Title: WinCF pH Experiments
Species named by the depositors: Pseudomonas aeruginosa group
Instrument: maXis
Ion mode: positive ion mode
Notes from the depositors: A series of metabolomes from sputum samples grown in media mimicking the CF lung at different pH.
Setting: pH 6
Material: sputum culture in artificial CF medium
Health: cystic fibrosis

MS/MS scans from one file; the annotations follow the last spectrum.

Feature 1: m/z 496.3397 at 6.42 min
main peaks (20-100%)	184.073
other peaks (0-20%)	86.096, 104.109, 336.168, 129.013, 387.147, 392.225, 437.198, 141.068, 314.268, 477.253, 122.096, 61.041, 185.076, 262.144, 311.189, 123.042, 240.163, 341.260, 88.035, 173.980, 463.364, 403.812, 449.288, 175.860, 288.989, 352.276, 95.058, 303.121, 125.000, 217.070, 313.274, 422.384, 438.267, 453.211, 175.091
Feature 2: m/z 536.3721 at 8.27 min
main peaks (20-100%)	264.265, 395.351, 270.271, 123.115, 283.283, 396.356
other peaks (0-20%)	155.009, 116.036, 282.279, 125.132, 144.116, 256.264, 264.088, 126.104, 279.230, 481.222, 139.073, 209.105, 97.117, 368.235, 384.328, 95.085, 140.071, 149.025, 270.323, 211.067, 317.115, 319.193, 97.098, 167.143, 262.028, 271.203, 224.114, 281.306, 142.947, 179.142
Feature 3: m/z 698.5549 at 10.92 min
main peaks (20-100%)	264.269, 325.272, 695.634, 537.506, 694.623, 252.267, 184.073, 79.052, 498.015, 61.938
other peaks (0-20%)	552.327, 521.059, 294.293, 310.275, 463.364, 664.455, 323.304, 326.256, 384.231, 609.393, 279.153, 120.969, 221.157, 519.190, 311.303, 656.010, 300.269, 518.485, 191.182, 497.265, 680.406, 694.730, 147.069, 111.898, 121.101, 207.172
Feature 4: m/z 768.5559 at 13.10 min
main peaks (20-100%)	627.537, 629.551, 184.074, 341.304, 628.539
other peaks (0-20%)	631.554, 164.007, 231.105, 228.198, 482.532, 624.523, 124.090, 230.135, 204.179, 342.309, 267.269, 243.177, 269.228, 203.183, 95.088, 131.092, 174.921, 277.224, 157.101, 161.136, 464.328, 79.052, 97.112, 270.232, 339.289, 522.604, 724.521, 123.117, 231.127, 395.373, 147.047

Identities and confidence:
1 (496.3397): The ion is C24H51NO7P+.
Peak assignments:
- 314.268 C18H36NO3+
- 313.274 C19H37O3+
- 262.144 C15H20NO3+
- 173.980 CH5NO7P+
- 141.068 C4H14O3P+
- 125.000 C2H6O4P+
- 122.096 C8H12N+
- 86.096 C5H12N+
2 (536.3721): Lipid: LPE 22:1 (C27H54NO7P, [M+H]+).
Peak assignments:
- 395.351 C25H47O3+
- 282.279 C18H36NO+
- 279.230 C18H31O2+
- 256.264 C16H34NO+
- 209.105 C11H15NO3+•
- 167.143 C11H19O+
- 140.071 C7H10NO2+
- 125.132 C9H17+
- 95.085 C7H11+
3 (698.5549): Level 3: HexCer 18:1;O2/16:1 | C40H75NO8 | [M+H]+.
Peak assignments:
- 518.485 C38H62+•
- 463.364 C25H51O7+
- 325.272 C20H37O3+
- 310.275 C19H36NO2+
- 300.269 C21H34N+
- 264.269 C18H34N+
- 252.267 C17H34N+
- 147.069 C9H9NO+•
- 121.101 C9H13+
4 (768.5559): The ion is C43H79NO8P+.
Peak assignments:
- 629.551 C41H73O4+
- 627.537 C41H71O4+
- 482.532 C32H68NO+
- 464.328 C27H47NO3P+
- 341.304 C21H41O3+
- 339.289 C21H39O3+
- 267.269 C18H35O+
- 231.105 C17H13N+•
- 157.101 C12H13+
- 123.117 C9H15+
